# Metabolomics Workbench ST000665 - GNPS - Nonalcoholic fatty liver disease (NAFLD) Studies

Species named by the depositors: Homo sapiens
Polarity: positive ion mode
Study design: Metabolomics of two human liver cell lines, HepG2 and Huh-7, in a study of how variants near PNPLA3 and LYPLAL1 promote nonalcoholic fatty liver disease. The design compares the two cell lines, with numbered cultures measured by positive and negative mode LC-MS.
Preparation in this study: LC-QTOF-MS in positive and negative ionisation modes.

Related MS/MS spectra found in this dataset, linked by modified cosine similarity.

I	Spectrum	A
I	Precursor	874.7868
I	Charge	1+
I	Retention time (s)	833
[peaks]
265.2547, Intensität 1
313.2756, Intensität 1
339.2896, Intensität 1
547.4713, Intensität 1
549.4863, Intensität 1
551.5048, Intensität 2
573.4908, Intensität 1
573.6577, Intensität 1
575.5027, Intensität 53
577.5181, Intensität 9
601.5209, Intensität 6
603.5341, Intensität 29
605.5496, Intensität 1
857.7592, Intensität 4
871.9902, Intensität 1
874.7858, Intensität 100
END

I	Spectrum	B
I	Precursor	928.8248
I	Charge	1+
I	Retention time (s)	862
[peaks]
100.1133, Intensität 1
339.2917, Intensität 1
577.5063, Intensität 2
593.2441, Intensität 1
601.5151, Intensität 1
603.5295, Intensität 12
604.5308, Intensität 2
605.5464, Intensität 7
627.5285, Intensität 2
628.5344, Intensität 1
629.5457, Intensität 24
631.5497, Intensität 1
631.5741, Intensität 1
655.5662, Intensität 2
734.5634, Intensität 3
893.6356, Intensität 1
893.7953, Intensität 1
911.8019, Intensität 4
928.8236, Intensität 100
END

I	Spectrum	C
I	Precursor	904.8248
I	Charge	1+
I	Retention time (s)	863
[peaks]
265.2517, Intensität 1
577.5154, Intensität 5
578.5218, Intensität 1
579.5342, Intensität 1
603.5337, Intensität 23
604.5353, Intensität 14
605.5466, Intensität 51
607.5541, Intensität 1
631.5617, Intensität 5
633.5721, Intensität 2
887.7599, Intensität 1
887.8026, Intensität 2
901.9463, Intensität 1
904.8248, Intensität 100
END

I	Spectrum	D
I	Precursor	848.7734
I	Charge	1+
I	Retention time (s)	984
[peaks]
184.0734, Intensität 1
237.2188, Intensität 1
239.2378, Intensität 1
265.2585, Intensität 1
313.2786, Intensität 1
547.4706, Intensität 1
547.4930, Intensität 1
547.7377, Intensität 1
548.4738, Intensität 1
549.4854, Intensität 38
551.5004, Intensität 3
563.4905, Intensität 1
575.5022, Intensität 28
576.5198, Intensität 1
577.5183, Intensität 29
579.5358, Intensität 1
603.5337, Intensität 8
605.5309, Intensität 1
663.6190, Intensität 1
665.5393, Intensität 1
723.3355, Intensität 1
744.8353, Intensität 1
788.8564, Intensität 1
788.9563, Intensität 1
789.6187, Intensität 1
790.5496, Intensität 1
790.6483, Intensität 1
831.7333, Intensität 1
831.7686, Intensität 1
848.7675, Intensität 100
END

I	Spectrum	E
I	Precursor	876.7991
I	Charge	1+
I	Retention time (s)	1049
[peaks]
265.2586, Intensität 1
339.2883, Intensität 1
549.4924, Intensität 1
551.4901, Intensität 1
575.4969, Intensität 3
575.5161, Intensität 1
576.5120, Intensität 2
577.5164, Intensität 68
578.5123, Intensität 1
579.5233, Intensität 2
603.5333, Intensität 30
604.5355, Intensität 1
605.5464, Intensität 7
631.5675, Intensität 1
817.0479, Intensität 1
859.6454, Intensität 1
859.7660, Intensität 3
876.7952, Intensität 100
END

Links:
E vs A: delta m/z 2.0123, +H2
C vs E: delta m/z 28.0256, +C2H4
B vs E: delta m/z 52.0256, +C4H4
E vs D: delta m/z 28.0257, +C2H4

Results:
E: triacylglycerol; TG 52:2; C55H102O6; [M+NH4]+.
A: Lipid: TG 52:3 (C55H100O6, [M+NH4]+). Only the total of carbons and double bonds is known.
C: Formula only (level 4): ion C57H110NO6+; adduct uncertain.
B: triacylglycerol; TG 56:4; C59H106O6; [M+NH4]+. Sum composition; the individual chains are not resolved.
D: [M+NH4]+ of TG 50:2, C53H98O6 (rule-based lipid annotation).
